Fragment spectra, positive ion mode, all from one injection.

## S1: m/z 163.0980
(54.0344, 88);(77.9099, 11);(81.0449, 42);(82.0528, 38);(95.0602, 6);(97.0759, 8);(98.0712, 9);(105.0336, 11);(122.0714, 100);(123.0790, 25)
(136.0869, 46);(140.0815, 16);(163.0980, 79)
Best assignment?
Composition C8H11N4+; not identified further. Confidence 1.00. RT 542 s.
Assigned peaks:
54.0344 = C3H4N+ (C5H7N3 lost)
81.0449 = C4H5N2+ (C4H6N2 lost)
95.0602 = C5H7N2+ (C3H4N2 lost)
97.0759 = C5H9N2+ (C3H2N2 lost)
98.0712 = C4H8N3+ (C4H3N lost)
122.0714 = C6H8N3+ (C2H3N lost)
123.0790 = C6H9N3+•
136.0869 = C7H10N3+ (HCN lost)
163.0980 = precursor

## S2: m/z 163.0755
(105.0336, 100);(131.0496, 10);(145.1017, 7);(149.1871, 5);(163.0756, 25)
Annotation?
Ion C10H11O2+, likely [M+H]+ of C10H10O2; structure open. Confidence 0.96. RT 404 s.
Assigned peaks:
105.0336 = C7H5O+ (C3H6O lost)
131.0496 = C9H7O+ (CH4O lost)
163.0756 = precursor
Ranked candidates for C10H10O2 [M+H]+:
Allyl benzoate, C=CCOC(=O)c1ccccc1: 0.26
Benzoylacetone, CC(=O)CC(=O)c1ccccc1: 0.07
[6-(2-methoxyethenyl)cyclohexa-2,4-dien-1-ylidene]methanone, COC=CC1C=CC=CC1=C=O: 0.05
something else: 0.62

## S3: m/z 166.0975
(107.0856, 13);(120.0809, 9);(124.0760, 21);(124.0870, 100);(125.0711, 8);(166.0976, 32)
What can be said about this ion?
Composition C8H12N3O+; not identified further. Confidence 0.99. RT 613 s.
Assigned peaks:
124.0760 = C7H10NO+ (CH2N2 lost)
124.0870 = C6H10N3+ (C2H2O lost)
125.0711 = C6H9N2O+ (C2H3N lost)
166.0976 = precursor

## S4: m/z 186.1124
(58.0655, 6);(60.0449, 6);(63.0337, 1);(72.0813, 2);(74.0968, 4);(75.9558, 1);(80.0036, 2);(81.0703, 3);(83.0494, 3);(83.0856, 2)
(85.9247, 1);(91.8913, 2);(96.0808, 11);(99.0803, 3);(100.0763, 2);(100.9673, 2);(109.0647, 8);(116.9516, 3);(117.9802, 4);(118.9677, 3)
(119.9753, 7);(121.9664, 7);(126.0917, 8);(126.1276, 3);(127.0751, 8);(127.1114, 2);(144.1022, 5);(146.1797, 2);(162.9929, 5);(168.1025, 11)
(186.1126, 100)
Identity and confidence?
Composition C9H16NO3+; not identified further. Confidence 0.98. RT 613 s.
Assigned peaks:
58.0655 = C3H8N+ (C6H8O3 lost)
60.0449 = C2H6NO+ (C7H10O2 lost)
72.0813 = C4H10N+ (C5H6O3 lost)
74.0968 = C4H12N+ (C5H4O3 lost)
81.0703 = C6H9+ (C3H7NO3 lost)
83.0494 = C5H7O+ (C4H9NO2 lost)
83.0856 = C6H11+ (C3H5NO3 lost)
96.0808 = C6H10N+ (C3H6O3 lost)
99.0803 = C6H11O+ (C3H5NO2 lost)
100.0763 = C5H10NO+ (C4H6O2 lost)
109.0647 = C7H9O+ (C2H7NO2 lost)
126.0917 = C7H12NO+ (C2H4O2 lost)
127.0751 = C7H11O2+ (C2H5NO lost)
127.1114 = C8H15O+ (CHNO2 lost)
144.1022 = C7H14NO2+ (C2H2O lost)
168.1025 = C9H14NO2+ (H2O lost)
186.1126 = precursor

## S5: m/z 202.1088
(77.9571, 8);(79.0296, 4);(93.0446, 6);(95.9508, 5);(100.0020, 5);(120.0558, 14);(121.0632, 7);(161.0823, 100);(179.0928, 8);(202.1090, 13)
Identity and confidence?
Composition C10H12N5+; not identified further. Confidence 1.00. RT 491 s.
Assigned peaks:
79.0296 = C4H3N2+ (C6H9N3 lost)
93.0446 = C5H5N2+ (C5H7N3 lost)
120.0558 = C6H6N3+ (C4H6N2 lost)
161.0823 = C8H9N4+ (C2H3N lost)
202.1090 = precursor

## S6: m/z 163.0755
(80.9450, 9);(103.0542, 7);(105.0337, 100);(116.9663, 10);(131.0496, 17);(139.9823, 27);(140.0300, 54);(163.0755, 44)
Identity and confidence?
Composition C10H11O2+; not identified further. Confidence 0.94. RT 625 s.
Assigned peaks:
103.0542 = C8H7+ (C2H4O2 lost)
105.0337 = C7H5O+ (C3H6O lost)
131.0496 = C9H7O+ (CH4O lost)
163.0755 = precursor
Ranked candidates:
3-hydroxypropyl benzoate, O=C(OCCCO)c1ccccc1 as [M+H-H2O]+: 0.05
Benzoylacetone, CC(=O)CC(=O)c1ccccc1 as [M+H]+: 0.05
Allyl benzoate, C=CCOC(=O)c1ccccc1 as [M+H]+: 0.04
something else: 0.86

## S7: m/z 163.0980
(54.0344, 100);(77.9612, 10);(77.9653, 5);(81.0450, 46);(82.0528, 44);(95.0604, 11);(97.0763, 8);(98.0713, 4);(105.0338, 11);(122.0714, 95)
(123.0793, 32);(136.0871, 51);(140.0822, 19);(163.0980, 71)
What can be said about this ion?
Composition C8H11N4+; not identified further. Confidence 1.00. RT 481 s.
Assigned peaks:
54.0344 = C3H4N+ (C5H7N3 lost)
81.0450 = C4H5N2+ (C4H6N2 lost)
95.0604 = C5H7N2+ (C3H4N2 lost)
97.0763 = C5H9N2+ (C3H2N2 lost)
98.0713 = C4H8N3+ (C4H3N lost)
122.0714 = C6H8N3+ (C2H3N lost)
123.0793 = C6H9N3+•
136.0871 = C7H10N3+ (HCN lost)
163.0980 = precursor

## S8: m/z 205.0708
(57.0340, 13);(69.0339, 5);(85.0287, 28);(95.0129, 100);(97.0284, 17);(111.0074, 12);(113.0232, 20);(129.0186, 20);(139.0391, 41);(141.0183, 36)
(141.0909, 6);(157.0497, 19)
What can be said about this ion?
Ion C8H13O6+, likely [M+H]+ of C8H12O6; structure open. Confidence 0.86. RT 650 s.
Assigned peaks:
57.0340 = C3H5O+ (C5H8O5 lost)
69.0339 = C4H5O+ (C4H8O5 lost)
85.0287 = C4H5O2+ (C4H8O4 lost)
95.0129 = C5H3O2+ (C3H10O4 lost)
97.0284 = C5H5O2+ (C3H8O4 lost)
111.0074 = C5H3O3+ (C3H10O3 lost)
113.0232 = C5H5O3+ (C3H8O3 lost)
129.0186 = C5H5O4+ (C3H8O2 lost)
139.0391 = C7H7O3+ (CH6O3 lost)
141.0183 = C6H5O4+ (C2H8O2 lost)
157.0497 = C7H9O4+ (CH4O2 lost)
Ranked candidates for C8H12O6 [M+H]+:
5-[(1S)-1,2-dihydroxyethyl]-4-ethoxyoxolane-2,3-dione, CCOC1C(=O)C(=O)OC1C(O)CO: 0.30
CCOC(CO)C1OC(=O)C(O)=C1O: 0.15
3-o-Ethyl-ascorbic acid, CCOC1=C(O)C(C(O)CO)OC1=O: 0.10
something else: 0.45

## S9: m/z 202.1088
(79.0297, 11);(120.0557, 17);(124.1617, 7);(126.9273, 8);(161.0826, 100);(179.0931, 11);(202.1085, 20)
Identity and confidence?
Composition C10H12N5+; not identified further. Confidence 1.00. RT 460 s.
Assigned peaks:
79.0297 = C4H3N2+ (C6H9N3 lost)
120.0557 = C6H6N3+ (C4H6N2 lost)
161.0826 = C8H9N4+ (C2H3N lost)
202.1085 = precursor

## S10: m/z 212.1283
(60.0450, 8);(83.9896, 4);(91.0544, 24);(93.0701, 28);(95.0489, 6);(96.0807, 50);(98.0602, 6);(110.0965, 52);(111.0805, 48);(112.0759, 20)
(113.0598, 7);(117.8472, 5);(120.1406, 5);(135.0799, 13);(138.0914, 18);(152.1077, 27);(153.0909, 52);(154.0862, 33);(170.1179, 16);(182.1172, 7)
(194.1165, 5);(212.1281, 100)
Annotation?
Composition C11H18NO3+; not identified further. Confidence 0.99. RT 611 s.
Assigned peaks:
60.0450 = C2H6NO+ (C9H12O2 lost)
91.0544 = C7H7+ (C4H11NO3 lost)
93.0701 = C7H9+ (C4H9NO3 lost)
95.0489 = C6H7O+ (C5H11NO2 lost)
96.0807 = C6H10N+ (C5H8O3 lost)
98.0602 = C5H8NO+ (C6H10O2 lost)
110.0965 = C7H12N+ (C4H6O3 lost)
111.0805 = C7H11O+ (C4H7NO2 lost)
112.0759 = C6H10NO+ (C5H8O2 lost)
113.0598 = C6H9O2+ (C5H9NO lost)
135.0799 = C9H11O+ (C2H7NO2 lost)
138.0914 = C8H12NO+ (C3H6O2 lost)
152.1077 = C9H14NO+ (C2H4O2 lost)
153.0909 = C9H13O2+ (C2H5NO lost)
154.0862 = C8H12NO2+ (C3H6O lost)
170.1179 = C9H16NO2+ (C2H2O lost)
182.1172 = C10H16NO2+ (CH2O lost)
212.1281 = precursor

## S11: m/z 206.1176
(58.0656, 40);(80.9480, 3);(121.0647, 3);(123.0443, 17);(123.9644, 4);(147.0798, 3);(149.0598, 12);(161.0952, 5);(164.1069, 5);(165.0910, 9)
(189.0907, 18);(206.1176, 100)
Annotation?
Composition C12H16NO2+; not identified further. Confidence 0.98. RT 612 s.
Assigned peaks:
58.0656 = C3H8N+ (C9H8O2 lost)
121.0647 = C8H9O+ (C4H7NO lost)
123.0443 = C7H7O2+ (C5H9N lost)
147.0798 = C10H11O+ (C2H5NO lost)
149.0598 = C9H9O2+ (C3H7N lost)
164.1069 = C10H14NO+ (C2H2O lost)
165.0910 = C10H13O2+ (C2H3N lost)
189.0907 = C12H13O2+ (NH3 lost)
206.1176 = precursor

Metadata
Organism or sample type: Homo sapiens
MS platform: Q Exactive
Material: skin swab
Study: Pharm vs Control Skin study
MassIVE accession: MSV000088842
